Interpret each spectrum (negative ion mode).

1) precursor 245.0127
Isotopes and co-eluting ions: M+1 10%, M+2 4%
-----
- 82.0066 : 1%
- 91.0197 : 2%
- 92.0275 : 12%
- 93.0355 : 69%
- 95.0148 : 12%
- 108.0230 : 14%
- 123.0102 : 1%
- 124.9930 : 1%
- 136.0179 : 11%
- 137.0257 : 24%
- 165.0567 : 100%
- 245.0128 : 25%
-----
Main product ions: 165.0567 C9H9O3-, 93.0355 C6H5O-. Likely formula C9H10O6S ([M-H]-, ion C9H9O6S-). Likely class: Benzene and substituted derivatives. Estimated probability 1.00. Retention 88 s. Collision energy 53.
Ranked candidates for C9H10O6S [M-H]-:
- ethyl 4-hydroxybenzoate sulfate, CCOC(=O)c1ccc(OS(=O)(=O)O)cc1: 57%
- other: 43%

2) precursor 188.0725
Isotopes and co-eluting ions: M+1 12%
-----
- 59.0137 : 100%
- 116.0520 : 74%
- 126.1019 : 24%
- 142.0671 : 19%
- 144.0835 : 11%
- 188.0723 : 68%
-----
Fragment formulas: 142.0671 C10H8N-, 59.0137 C2H3O2-. Ion formula C11H10NO2-; adduct and structure open. Likely class: Indoles and derivatives. Estimated probability 0.92. Retention 82 s. Collision energy 53.

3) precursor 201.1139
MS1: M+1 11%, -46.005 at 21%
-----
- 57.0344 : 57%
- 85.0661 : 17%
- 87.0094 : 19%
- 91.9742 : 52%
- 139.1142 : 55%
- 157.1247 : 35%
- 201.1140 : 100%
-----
Ion formula C10H17O4-; adduct and structure open. Likely class: Fatty Acyls. Estimated probability 0.92. Retention 82 s. Collision energy 53.

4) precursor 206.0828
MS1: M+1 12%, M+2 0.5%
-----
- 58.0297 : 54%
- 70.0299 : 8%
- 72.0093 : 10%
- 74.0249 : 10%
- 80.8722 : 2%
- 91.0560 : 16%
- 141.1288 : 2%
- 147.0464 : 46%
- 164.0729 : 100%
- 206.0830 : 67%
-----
Peaks explained: 164.0729 C9H10NO2-, 58.0297 C2H4NO-. C11H13NO3, seen as [M-H]-. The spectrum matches N-acetylphenylalanine, c1ccccc1CC(NC(C)=O)C(=O)O (MSI level 2). Stereochemistry is not determined. Retention 85 s. Collision energy 53.

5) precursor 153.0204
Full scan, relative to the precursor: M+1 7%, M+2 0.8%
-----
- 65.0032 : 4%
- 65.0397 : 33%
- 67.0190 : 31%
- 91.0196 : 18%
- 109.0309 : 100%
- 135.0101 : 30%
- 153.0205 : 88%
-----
Likely formula C7H6O4 ([M-H]-, ion C7H5O4-). Estimated probability 0.91. Retention 95 s. Collision energy 53.
Ranked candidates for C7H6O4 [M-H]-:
- 3,5-dihydroxybenzoic acid, O=C(O)c1cc(O)cc(O)c1: 13%
- 2,4-Dihydroxybenzoic acid, O=C(O)c1ccc(O)cc1O: 8%
- 2,6-Dihydroxybenzoic acid, O=C(O)c1c(O)cccc1O: 7%
- other: 72%

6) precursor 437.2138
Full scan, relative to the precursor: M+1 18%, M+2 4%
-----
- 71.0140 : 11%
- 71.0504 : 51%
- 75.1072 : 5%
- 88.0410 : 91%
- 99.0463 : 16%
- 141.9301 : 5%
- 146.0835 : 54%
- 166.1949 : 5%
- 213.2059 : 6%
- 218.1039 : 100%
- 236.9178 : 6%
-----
Main product ions: 218.1039 C9H16NO5-, 146.0835 C6H12NO3-, 88.0410 C3H6NO2-. Ion formula C18H33N2O10-; adduct and structure open. Likely class: Organooxygen compounds. Estimated probability 0.99. Retention 107 s. Collision energy 53.

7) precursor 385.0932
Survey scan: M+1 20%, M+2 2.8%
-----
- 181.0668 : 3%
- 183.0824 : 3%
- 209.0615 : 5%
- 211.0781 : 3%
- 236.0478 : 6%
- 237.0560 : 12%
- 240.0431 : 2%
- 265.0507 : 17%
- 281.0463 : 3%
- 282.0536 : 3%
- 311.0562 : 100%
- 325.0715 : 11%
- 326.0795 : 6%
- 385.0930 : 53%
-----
Ion formula C20H17O8-; adduct and structure open. Estimated probability 0.94. Retention 88 s. Collision energy 53.

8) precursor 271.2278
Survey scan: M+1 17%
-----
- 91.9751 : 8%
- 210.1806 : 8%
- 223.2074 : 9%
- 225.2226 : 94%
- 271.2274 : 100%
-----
Assigned ions: 225.2226 C15H29O-, 223.2074 C15H27O-. Ion formula C16H31O3-; adduct and structure open. Likely class: Fatty Acyls. Estimated probability 1.00. Retention 78 s. Collision energy 53.

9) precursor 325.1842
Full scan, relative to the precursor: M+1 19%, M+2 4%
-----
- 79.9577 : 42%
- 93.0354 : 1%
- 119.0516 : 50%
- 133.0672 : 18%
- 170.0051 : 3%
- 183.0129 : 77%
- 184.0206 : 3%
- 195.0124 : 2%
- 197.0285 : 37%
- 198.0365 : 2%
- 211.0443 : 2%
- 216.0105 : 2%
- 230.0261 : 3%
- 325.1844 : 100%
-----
Main product ions: 183.0129 C8H7O3S-, 119.0516 C8H7O-. Likely formula C18H30O3S ([M-H]-, ion C18H29O3S-). Likely class: Benzene and substituted derivatives. Estimated probability 0.97. Retention 58 s. Collision energy 53.
Ranked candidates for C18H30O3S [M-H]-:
- 4-dodecan-3-ylbenzenesulfonic acid, CCCCCCCCCC(CC)c1ccc(S(=O)(=O)O)cc1: 14%
- 2-dodecan-3-ylbenzenesulfonic acid, CCCCCCCCCC(CC)c1ccccc1S(=O)(=O)O: 5%
- 4-dodecan-2-ylbenzenesulfonic acid, CCCCCCCCCCC(C)c1ccc(S(=O)(=O)O)cc1: 5%
- other: 76%

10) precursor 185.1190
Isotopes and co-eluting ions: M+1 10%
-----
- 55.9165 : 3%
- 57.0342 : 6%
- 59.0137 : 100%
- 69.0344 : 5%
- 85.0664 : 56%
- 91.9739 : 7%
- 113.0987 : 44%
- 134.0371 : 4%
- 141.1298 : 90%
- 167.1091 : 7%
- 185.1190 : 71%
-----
Ion formula C10H17O3-; adduct and structure open. Estimated probability 0.92. Retention 58 s. Collision energy 53.

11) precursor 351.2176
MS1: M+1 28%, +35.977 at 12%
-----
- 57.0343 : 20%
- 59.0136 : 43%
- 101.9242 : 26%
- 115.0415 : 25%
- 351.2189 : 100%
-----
Fragments: 59.0136 C2H3O2-, 57.0343 C3H5O-. Ion formula C20H31O5-; adduct and structure open. Estimated probability 0.95. Retention 85 s. Collision energy 53.

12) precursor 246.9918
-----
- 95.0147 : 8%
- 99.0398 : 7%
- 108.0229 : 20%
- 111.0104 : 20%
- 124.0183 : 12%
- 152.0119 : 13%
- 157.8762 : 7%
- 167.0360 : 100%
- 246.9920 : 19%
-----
Main product ions: 167.0360 C8H7O4-, 95.0147 C5H3O2-. Likely formula C8H8O7S ([M-H]-, ion C8H7O7S-). Likely class: Benzene and substituted derivatives. Estimated probability 0.98. Retention 97 s. Collision energy 53.
Ranked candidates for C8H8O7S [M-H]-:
- COC(=O)c1ccc(O)c(OS(=O)(=O)O)c1 (in silico): 12%
- COC(=O)c1ccc(OS(=O)(=O)O)c(O)c1 (in silico): 9%
- other: 79%

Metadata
Sample origin: Rattus norvegicus
Instrument: Thermo Q Exactive Orbitrap
Dose: 15 mg/kg/day
Treatment: fluoxetine
Time: 3 weeks treatment
Health: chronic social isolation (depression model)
Material: serum
Sample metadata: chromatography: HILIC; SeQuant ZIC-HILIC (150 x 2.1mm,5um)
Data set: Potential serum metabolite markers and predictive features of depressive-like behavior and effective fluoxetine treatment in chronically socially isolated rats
